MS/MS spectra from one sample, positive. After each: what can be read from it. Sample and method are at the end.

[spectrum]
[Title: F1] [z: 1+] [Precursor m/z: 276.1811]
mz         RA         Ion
88.040     11         C3H6NO2+ loss of C10H20O3
138.055    11         C7H8NO2+ loss of C6H18O3
166.123    10         C10H16NO+ loss of C3H10O4
182.154    14         C11H20NO+ loss of C2H6O4
184.133    100        C10H18NO2+ loss of C3H8O3
198.149    9          C11H20NO2+ loss of C2H6O3
208.133    14         C12H18NO2+ loss of CH8O3
216.160    12         C11H22NO3+ loss of C2H4O2
240.160    16         C13H22NO3+ loss of 2 H2O
276.181    42         C13H26NO5+ (precursor)
Assignment: C13H26NO5+; most likely C13H25NO5 as [M+H]+. No structure assigned. Estimated probability 0.93. RT = 242 s

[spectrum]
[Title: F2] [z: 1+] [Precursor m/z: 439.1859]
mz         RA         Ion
201.055    66         C12H9O3+
256.061    35         C14H10NO4+ loss of C10H17NO2
291.065    23         C18H11O4+ loss of C6H16N2O2
298.107    12         C17H16NO4+ loss of C7H11NO2
304.202    34
322.212    9
323.092    100        C19H15O5+ loss of C5H12N2O
394.165    10         C23H24NO5+ loss of CH3NO
422.160    68         C24H24NO6+ loss of NH3
439.187    63         C24H27N2O6+ (precursor)
Assignment: The ion is C24H27N2O6+. Estimated probability 0.97. RT = 243 s

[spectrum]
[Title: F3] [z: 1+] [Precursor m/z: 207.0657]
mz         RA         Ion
91.055     39         C7H7+ loss of C4H4O4
119.050    68         C8H7O+ loss of C3H4O3
147.044    64         C9H7O2+ loss of C2H4O2
147.117    18
161.096    13
161.133    14
175.039    100        C10H7O3+ loss of CH4O
189.127    12
192.042    27         C10H8O4+•
207.065    64         C11H11O4+ (precursor)
Assignment: The ion is C11H11O4+. Likely class: Cinnamic acids and derivatives. Estimated probability 1.00. RT = 245 s

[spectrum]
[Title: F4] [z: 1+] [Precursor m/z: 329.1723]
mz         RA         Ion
84.081     43         C5H10N+
86.097     57         C5H12N+
98.097     16         C6H12N+
116.071    100        C5H10NO2+
152.071    59         C8H10NO2+ loss of C7H15NO4
154.086    17         C8H12NO2+ loss of C7H13NO4
170.081    91         C8H12NO3+ loss of C7H13NO3
198.076    22         C9H12NO4+ loss of C6H13NO2
265.156    18         C14H21N2O3+ loss of CH2O2 + H2O
311.233    35
Assignment: C15H25N2O6+; most likely C15H24N2O6 as [M+H]+. No structure assigned. Estimated probability 0.92. RT = 242 s

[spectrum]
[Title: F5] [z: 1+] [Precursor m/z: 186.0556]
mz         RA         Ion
76.040     7
83.086     9
84.045     21
89.039     7          C7H5+ loss of C4H3NO2
117.034    26         C8H5O+ loss of C3H3NO
126.055    41
144.066    10
145.029    100        C9H5O2+ loss of C2H3N
158.060    15         C10H8NO+ loss of CO
186.055    32         C11H8NO2+ (precursor)
Assignment: The ion is C11H8NO2+. Estimated probability 0.97. RT = 241 s

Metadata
Source: Mus musculus
MS platform: Q Exactive
Study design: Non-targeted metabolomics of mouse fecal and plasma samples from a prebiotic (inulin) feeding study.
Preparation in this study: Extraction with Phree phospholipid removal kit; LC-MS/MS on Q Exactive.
Extract: Phree phospholipid removal kit
Material: feces
Treatment: inulin prebiotic
Study: Plasma and Fecal Samples
Repository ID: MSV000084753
